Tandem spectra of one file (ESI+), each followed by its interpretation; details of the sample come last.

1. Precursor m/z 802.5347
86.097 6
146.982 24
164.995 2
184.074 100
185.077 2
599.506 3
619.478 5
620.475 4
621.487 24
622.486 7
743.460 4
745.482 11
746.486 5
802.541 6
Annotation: Composition C44H78NNaO8P+; not identified further. Likely class: Glycerophospholipids. Elutes at 8.7 min.
Annotated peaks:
m/z 86.097 C5H12N+
m/z 146.982 C2H5NaO4P+
m/z 802.541 C44H78NNaO8P+ (precursor)

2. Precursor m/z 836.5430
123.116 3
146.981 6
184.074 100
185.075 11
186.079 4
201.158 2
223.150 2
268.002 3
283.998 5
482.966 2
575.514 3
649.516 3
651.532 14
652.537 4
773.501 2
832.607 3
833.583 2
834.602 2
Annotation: C46H79NO10P+; most likely C46H78NO10P as [M+H]+. No structure assigned. Likely class: Glycerophospholipids. Elutes at 8.7 min.

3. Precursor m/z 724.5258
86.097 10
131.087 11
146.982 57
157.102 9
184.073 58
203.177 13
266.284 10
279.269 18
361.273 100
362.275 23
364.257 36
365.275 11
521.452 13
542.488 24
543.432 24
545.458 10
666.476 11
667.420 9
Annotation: Composition C41H75NO7P+; not identified further. Likely class: Glycerophospholipids. Elutes at 8.8 min.
Annotated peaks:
m/z 86.097 C5H12N+
m/z 157.102 C12H13+
m/z 266.284 C18H36N+
m/z 279.269 C19H35O+
m/z 361.273 C23H37O3+
m/z 545.458 C35H61O4+

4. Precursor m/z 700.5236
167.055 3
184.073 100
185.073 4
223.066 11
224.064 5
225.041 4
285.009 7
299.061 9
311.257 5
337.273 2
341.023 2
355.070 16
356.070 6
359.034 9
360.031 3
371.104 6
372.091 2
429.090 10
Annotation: Precursor ion composition C39H75NO7P+; no structure assigned. Elutes at 9.7 min.
Annotated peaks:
m/z 311.257 C19H35O3+

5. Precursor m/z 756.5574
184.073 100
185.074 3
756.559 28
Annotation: C42H79NO8P+; most likely C42H78NO8P as [M+H]+. No structure assigned. Likely class: Glycerophospholipids. Elutes at 9.8 min.

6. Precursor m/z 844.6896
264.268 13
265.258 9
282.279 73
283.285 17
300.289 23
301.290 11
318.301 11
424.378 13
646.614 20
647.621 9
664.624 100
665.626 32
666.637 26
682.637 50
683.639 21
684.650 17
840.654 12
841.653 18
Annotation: C48H94NO10+; most likely C48H93NO10 as [M+H]+. No structure assigned. Likely class: Sphingolipids. Elutes at 10.1 min.
Annotated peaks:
m/z 264.268 C18H34N+
m/z 282.279 C18H36NO+
m/z 300.289 C18H38NO2+
m/z 318.301 C18H40NO3+
m/z 424.378 C26H50NO3+
m/z 646.614 C42H80NO3+
m/z 664.624 C42H82NO4+
m/z 666.637 C42H84NO4+
m/z 682.637 C42H84NO5+
m/z 684.650 C42H86NO5+

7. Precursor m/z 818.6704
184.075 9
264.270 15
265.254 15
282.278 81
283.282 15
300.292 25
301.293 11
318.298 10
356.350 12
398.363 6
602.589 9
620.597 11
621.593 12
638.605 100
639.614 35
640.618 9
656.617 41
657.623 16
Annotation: C46H92NO10+; most likely C46H91NO10 as [M+H]+. No structure assigned. Elutes at 10.1 min.
Annotated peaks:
m/z 264.270 C18H34N+
m/z 282.278 C18H36NO+
m/z 398.363 C24H48NO3+
m/z 620.597 C40H78NO3+
m/z 638.605 C40H80NO4+
m/z 656.617 C40H82NO5+

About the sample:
Organism: Mus musculus
MS platform: maXis
Preparation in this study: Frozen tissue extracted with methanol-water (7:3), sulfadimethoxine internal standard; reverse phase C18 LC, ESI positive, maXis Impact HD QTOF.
Sample: method: C18 reverse phase, ESI positive, maXis Impact HD; background: antibiotic treated (ampicillin, vancomycin, neomycin, metronidazole); treatment: gavage of Tyrosocholic acid; extract: methanol-water (7:3); health: healthy; material: colon
Study: Antibiotic Mice All Tissue
Keywords: Antibiotics, Bile Acids, Mice tissue
